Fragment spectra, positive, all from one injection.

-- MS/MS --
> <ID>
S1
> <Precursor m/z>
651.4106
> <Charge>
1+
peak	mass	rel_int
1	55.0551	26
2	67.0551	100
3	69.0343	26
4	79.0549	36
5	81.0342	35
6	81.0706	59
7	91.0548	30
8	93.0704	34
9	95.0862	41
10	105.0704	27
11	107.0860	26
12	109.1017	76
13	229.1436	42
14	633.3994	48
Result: Ion formula C36H59O10+; adduct and structure open. Confidence 0.99. CE 27.5.
Annotated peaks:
- 55.0551 C4H7+
- 67.0551 C5H7+
- 69.0343 C4H5O+
- 79.0549 C6H7+
- 81.0342 C5H5O+
- 81.0706 C6H9+
- 91.0548 C7H7+
- 93.0704 C7H9+
- 95.0862 C7H11+
- 105.0704 C8H9+
- 107.0860 C8H11+
- 109.1017 C8H13+
- 229.1436 C12H21O4+
- 633.3994 C36H57O9+ (H2O lost)

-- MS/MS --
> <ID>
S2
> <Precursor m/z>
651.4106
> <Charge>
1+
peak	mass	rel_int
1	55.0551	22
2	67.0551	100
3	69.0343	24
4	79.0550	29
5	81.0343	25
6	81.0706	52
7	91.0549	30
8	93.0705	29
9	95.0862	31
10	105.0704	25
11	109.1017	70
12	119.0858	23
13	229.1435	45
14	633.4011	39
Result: Ion formula C36H59O10+; adduct and structure open. Confidence 0.99. CE 27.5.
Annotated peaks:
- 55.0551 C4H7+
- 67.0551 C5H7+
- 69.0343 C4H5O+
- 79.0550 C6H7+
- 81.0343 C5H5O+
- 81.0706 C6H9+
- 91.0549 C7H7+
- 93.0705 C7H9+
- 95.0862 C7H11+
- 105.0704 C8H9+
- 109.1017 C8H13+
- 119.0858 C9H11+
- 229.1435 C12H21O4+
- 633.4011 C36H57O9+ (H2O lost)

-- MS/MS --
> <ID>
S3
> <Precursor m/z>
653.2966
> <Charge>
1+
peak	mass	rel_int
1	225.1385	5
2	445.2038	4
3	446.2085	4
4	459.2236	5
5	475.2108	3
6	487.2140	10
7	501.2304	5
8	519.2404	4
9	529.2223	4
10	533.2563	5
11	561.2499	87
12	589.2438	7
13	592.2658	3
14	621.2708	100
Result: C37H41N4O7+; most likely C37H40N4O7 as [M+H]+. No structure assigned. Confidence 0.97. CE 27.5.
Ranked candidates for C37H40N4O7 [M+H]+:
- 14% C=Cc1c2[nH]c(c1C)C=C1N=C(C(=C(O)C(=O)OC)C3=NC(=CC4=NC(=C2)C(C)=C4CC)C(C)=C3C(=O)OC)C(CCC(=O)OC)C1C
- 8% C=Cc1c(C)c2cc3nc(c4c5nc(cc6[nH]c(cc1[nH]2)c(C)c6CC)C(C)=C5C(=O)OC4(OC)C(=O)OC)C(CCC(=O)OC)C3C
- 78% other
Annotated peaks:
- 225.1385 C15H17N2+
- 446.2085 C26H28N3O4+
- 459.2236 C23H31N4O6+
- 501.2304 C32H29N4O2+
- 561.2499 C34H33N4O4+ (C3H8O3 lost)
- 621.2708 C36H37N4O6+ (CH4O lost)

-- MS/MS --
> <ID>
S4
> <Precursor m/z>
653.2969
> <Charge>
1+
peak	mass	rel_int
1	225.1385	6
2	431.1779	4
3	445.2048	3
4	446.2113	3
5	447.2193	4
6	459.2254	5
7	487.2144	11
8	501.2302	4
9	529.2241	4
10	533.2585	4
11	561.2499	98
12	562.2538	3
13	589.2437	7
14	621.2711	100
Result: C37H41N4O7+; most likely C37H40N4O7 as [M+H]+. No structure assigned. Class: Tetrapyrroles and derivatives. Confidence 0.97. CE 27.5.
Ranked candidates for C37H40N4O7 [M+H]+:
- 14% C=Cc1c2[nH]c(c1C)C=C1N=C(C(=C(O)C(=O)OC)C3=NC(=CC4=NC(=C2)C(C)=C4CC)C(C)=C3C(=O)OC)C(CCC(=O)OC)C1C
- 8% C=Cc1c(C)c2cc3nc(c4c5nc(cc6[nH]c(cc1[nH]2)c(C)c6CC)C(C)=C5C(=O)OC4(OC)C(=O)OC)C(CCC(=O)OC)C3C
- 78% other
Annotated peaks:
- 225.1385 C15H17N2+
- 447.2193 C29H27N4O+
- 459.2254 C23H31N4O6+
- 487.2144 C31H27N4O2+
- 501.2302 C32H29N4O2+
- 529.2241 C32H33O7+
- 561.2499 C34H33N4O4+ (C3H8O3 lost)
- 621.2711 C36H37N4O6+ (CH4O lost)

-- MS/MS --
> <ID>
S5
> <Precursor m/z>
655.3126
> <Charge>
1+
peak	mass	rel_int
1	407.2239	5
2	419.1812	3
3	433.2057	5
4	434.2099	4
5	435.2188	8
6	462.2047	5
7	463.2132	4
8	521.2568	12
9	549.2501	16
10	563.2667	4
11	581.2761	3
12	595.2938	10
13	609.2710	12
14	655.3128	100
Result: C37H43N4O7+; most likely C37H42N4O7 as [M+H]+. No structure assigned. Class: Tetrapyrroles and derivatives. Confidence 0.93. CE 27.5.
Annotated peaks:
- 419.1812 C21H27N2O7+
- 433.2057 C30H27NO2+•
- 521.2568 C32H33N4O3+
- 549.2501 C33H33N4O4+
- 563.2667 C34H35N4O4+ (C3H8O3 lost)
- 581.2761 C34H37N4O5+ (C3H6O2 lost)
- 595.2938 C35H39N4O5+ (C2H4O2 lost)
- 609.2710 C35H37N4O6+ (C2H6O lost)
- 655.3128 precursor

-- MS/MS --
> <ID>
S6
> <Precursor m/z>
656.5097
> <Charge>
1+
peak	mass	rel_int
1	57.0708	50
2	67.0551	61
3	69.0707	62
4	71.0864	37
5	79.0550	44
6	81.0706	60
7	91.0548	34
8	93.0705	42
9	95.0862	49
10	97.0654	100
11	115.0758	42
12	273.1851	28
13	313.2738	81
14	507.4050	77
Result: C37H70NO8+; most likely C37H66O8 as [M+NH4]+. No structure assigned. Confidence 0.99. CE 27.5.
Ranked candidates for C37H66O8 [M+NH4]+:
- 8% CCCCCCCCCCCCCCCC(=O)OCC(O)COC(=O)CC=CCC1C(O)CC(O)C1C=CC(O)CCCCC
- 4% Bullatalicin, CCCCCCCCCCC(O)C1CCC(C(O)CCC(O)C2CCC(CCCCCCCC(O)CC3=CC(C)OC3=O)O2)O1
- 88% other
Annotated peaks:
- 57.0708 C4H9+
- 67.0551 C5H7+
- 69.0707 C5H9+
- 71.0864 C5H11+
- 79.0550 C6H7+
- 81.0706 C6H9+
- 91.0548 C7H7+
- 93.0705 C7H9+
- 95.0862 C7H11+
- 97.0654 C6H9O+
- 115.0758 C6H11O2+
- 273.1851 C18H25O2+
- 313.2738 C19H37O3+
- 507.4050 C31H55O5+

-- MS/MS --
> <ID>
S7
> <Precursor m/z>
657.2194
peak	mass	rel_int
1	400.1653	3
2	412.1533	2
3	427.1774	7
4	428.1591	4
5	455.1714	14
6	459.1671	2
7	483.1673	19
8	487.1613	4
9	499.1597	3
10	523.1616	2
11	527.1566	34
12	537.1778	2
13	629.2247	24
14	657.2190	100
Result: No confident match or formula. CE 27.5.

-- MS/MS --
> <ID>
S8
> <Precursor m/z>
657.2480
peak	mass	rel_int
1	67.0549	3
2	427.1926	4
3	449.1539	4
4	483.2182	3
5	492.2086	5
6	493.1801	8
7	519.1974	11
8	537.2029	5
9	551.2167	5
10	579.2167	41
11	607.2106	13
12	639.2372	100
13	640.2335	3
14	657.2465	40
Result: Not annotated. CE 27.5.

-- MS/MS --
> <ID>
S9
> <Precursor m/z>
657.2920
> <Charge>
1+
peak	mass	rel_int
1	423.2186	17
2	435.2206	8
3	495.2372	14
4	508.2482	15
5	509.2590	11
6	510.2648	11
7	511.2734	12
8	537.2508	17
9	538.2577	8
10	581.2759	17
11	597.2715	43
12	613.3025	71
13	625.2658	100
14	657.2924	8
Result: C36H41N4O8+; most likely C36H40N4O8 as [M+H]+. No structure assigned. Class: Tetrapyrroles and derivatives. Confidence 0.91. CE 27.5.
Annotated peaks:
- 510.2648 C33H36NO4+
- 511.2734 C33H37NO4+•
- 581.2759 C34H37N4O5+ (C2H4O3 lost)
- 597.2715 C34H37N4O6+ (C2H4O2 lost)
- 613.3025 C35H41N4O6+ (CO2 lost)
- 625.2658 C35H37N4O7+ (CH4O lost)
- 657.2924 precursor

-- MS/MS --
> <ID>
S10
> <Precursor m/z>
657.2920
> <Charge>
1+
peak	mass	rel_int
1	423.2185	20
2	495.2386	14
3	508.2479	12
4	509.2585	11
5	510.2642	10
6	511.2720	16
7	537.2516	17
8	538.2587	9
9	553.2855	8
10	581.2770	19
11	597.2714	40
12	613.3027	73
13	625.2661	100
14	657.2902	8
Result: C36H41N4O8+; most likely C36H40N4O8 as [M+H]+. No structure assigned. Confidence 0.91. CE 27.5.
Annotated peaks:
- 509.2585 C33H35NO4+•
- 510.2642 C33H36NO4+
- 511.2720 C31H35N4O3+
- 537.2516 C32H33N4O4+
- 581.2770 C34H37N4O5+ (C2H4O3 lost)
- 597.2714 C34H37N4O6+ (C2H4O2 lost)
- 613.3027 C35H41N4O6+ (CO2 lost)
- 625.2661 C35H37N4O7+ (CH4O lost)
- 657.2902 precursor

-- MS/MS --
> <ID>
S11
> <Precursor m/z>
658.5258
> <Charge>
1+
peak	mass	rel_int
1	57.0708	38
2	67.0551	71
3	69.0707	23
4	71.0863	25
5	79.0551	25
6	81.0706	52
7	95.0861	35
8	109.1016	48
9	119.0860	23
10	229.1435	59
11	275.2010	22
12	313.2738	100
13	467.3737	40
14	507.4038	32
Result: C37H72NO8+; most likely C37H68O8 as [M+NH4]+. No structure assigned. Confidence 0.93. CE 27.5.
Annotated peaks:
- 57.0708 C4H9+
- 67.0551 C5H7+
- 69.0707 C5H9+
- 71.0863 C5H11+
- 79.0551 C6H7+
- 81.0706 C6H9+
- 95.0861 C7H11+
- 109.1016 C8H13+
- 119.0860 C9H11+
- 229.1435 C12H21O4+
- 275.2010 C18H27O2+
- 313.2738 C19H37O3+
- 467.3737 C28H51O5+

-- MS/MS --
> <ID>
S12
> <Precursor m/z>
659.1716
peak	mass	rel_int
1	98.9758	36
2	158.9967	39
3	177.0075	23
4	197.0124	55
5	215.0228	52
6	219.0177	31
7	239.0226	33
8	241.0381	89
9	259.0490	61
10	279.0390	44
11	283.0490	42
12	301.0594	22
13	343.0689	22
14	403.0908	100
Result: No annotation. CE 27.5.

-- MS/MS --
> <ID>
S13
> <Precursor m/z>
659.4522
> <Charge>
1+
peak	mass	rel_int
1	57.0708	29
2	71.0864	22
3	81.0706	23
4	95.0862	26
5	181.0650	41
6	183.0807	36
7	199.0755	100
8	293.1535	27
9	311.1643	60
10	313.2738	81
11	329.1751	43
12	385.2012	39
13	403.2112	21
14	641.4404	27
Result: Ion formula probably C39H63O8+. Confidence 0.78. CE 27.5.
Annotated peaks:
- 57.0708 C4H9+
- 71.0864 C5H11+
- 81.0706 C6H9+
- 95.0862 C7H11+
- 181.0650 C13H9O+
- 183.0807 C13H11O+
- 199.0755 C13H11O2+
- 293.1535 C20H21O2+
- 311.1643 C20H23O3+
- 313.2738 C19H37O3+
- 329.1751 C20H25O4+
- 385.2012 C23H29O5+
- 403.2112 C23H31O6+

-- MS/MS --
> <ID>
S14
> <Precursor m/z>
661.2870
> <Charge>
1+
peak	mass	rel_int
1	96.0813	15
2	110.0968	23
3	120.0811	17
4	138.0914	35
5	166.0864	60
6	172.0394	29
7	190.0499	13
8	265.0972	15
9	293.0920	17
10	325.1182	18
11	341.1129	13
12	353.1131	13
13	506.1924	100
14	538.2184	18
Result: C35H41N4O9+; most likely C35H40N4O9 as [M+H]+. No structure assigned. Class: Tetrapyrroles and derivatives. Confidence 0.99. CE 27.5.
Annotated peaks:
- 96.0813 C6H10N+
- 110.0968 C7H12N+
- 120.0811 C8H10N+
- 138.0914 C8H12NO+
- 166.0864 C9H12NO2+
- 172.0394 C10H6NO2+
- 190.0499 C10H8NO3+
- 265.0972 C16H13N2O2+
- 293.0920 C17H13N2O3+
- 325.1182 C18H17N2O4+
- 341.1129 C18H17N2O5+
- 353.1131 C19H17N2O5+
- 506.1924 C27H28N3O7+
- 538.2184 C28H32N3O8+

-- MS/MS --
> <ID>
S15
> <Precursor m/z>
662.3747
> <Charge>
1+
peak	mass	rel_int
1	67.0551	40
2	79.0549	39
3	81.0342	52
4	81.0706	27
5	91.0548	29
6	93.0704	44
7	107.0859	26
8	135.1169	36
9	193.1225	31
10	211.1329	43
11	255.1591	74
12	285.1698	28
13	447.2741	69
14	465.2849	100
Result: C32H56NO13+; most likely C32H52O13 as [M+NH4]+. No structure assigned. Confidence 0.93. CE 27.5.
Annotated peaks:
- 67.0551 C5H7+
- 79.0549 C6H7+
- 81.0342 C5H5O+
- 81.0706 C6H9+
- 91.0548 C7H7+
- 93.0704 C7H9+
- 107.0859 C8H11+
- 135.1169 C10H15+
- 193.1225 C12H17O2+
- 211.1329 C12H19O3+
- 255.1591 C14H23O4+
- 285.1698 C15H25O5+
- 465.2849 C26H41O7+

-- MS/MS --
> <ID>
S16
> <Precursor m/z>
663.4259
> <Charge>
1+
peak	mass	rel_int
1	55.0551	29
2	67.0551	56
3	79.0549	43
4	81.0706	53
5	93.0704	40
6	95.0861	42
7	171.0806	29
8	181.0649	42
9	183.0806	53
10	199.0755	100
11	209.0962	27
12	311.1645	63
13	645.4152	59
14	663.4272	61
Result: Formula only (level 4): ion C41H59O7+; adduct uncertain. CE 27.5.
Annotated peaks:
- 55.0551 C4H7+
- 67.0551 C5H7+
- 79.0549 C6H7+
- 81.0706 C6H9+
- 93.0704 C7H9+
- 95.0861 C7H11+
- 171.0806 C12H11O+
- 181.0649 C13H9O+
- 183.0806 C13H11O+
- 199.0755 C13H11O2+
- 209.0962 C15H13O+
- 311.1645 C20H23O3+
- 645.4152 C41H57O6+ (H2O lost)
- 663.4272 precursor

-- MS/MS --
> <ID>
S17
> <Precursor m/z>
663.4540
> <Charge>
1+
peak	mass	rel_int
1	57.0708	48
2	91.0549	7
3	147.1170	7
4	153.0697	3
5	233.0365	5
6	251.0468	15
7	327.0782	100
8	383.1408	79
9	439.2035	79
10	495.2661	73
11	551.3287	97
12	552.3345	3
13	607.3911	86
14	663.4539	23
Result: Formula C42H63O4P, ion [M+H]+. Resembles Tris(2,4-di-tert-butylphenyl)phosphate (CC(C)(C)c1ccc(OP(=O)(Oc2ccc(C(C)(C)C)cc2C(C)(C)C)Oc2ccc(C(C)(C)C)cc2C(C)(C)C)c(C(C)(C)C)c1) but not peak for peak; possibly an isomer. Belongs to Organic phosphoric acids and derivatives. CE 27.5.
Annotated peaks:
- 327.0782 C18H16O4P+
- 383.1408 C22H24O4P+
- 439.2035 C26H32O4P+
- 495.2661 C30H40O4P+
- 551.3287 C34H48O4P+
- 607.3911 C38H56O4P+ (C4H8 lost)
- 663.4539 precursor

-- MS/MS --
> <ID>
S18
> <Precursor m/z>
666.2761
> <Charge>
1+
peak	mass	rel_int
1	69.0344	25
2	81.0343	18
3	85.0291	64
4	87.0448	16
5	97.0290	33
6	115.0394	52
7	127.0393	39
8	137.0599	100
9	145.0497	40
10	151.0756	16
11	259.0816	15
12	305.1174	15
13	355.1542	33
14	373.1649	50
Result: C32H44NO14+; most likely C32H40O14 as [M+NH4]+. No structure assigned. Class: Lignan glycosides. Confidence 0.99. CE 27.5.
Ranked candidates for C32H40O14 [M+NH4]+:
- 12% COc1ccc(CC2COC(=O)C2Cc2ccc(OC3OC(CO)C(O)C(O)C3OC3=CC(O)(CO)CO3)c(OC)c2)cc1OC (in silico)
- 88% other
Annotated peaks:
- 69.0344 C4H5O+
- 81.0343 C5H5O+
- 85.0291 C4H5O2+
- 87.0448 C4H7O2+
- 97.0290 C5H5O2+
- 115.0394 C5H7O3+
- 127.0393 C6H7O3+
- 137.0599 C8H9O2+
- 145.0497 C6H9O4+
- 151.0756 C9H11O2+
- 259.0816 C11H15O7+
- 305.1174 C20H17O3+
- 355.1542 C21H23O5+
- 373.1649 C21H25O6+

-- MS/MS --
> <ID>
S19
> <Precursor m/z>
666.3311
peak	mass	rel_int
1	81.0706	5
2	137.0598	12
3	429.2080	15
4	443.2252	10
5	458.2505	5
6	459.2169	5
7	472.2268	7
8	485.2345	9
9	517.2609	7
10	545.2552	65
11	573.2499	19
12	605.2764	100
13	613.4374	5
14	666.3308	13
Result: Unassigned. CE 27.5.

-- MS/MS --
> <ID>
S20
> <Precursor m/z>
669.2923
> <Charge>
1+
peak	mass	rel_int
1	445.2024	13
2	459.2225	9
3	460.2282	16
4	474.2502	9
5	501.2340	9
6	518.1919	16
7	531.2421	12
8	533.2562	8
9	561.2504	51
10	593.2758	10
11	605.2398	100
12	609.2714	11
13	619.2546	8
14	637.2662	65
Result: C37H41N4O8+; most likely C37H40N4O8 as [M+H]+. No structure assigned. Class: Tetrapyrroles and derivatives. Confidence 0.97. CE 27.5.
Annotated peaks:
- 460.2282 C32H30NO2+
- 501.2340 C25H33N4O7+
- 518.1919 C28H28N3O7+
- 593.2758 C35H37N4O5+ (C2H4O3 lost)
- 605.2398 C35H33N4O6+ (C2H8O2 lost)
- 609.2714 C35H37N4O6+ (C2H4O2 lost)
- 619.2546 C36H35N4O6+ (CH6O2 lost)
- 637.2662 C36H37N4O7+ (CH4O lost)

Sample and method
Organism listed for the study: Forsythia viridissima
MS platform: Q Exactive
Title: Reference metabolome of Forsythia viridissima, several tissues, redundant spectra removed
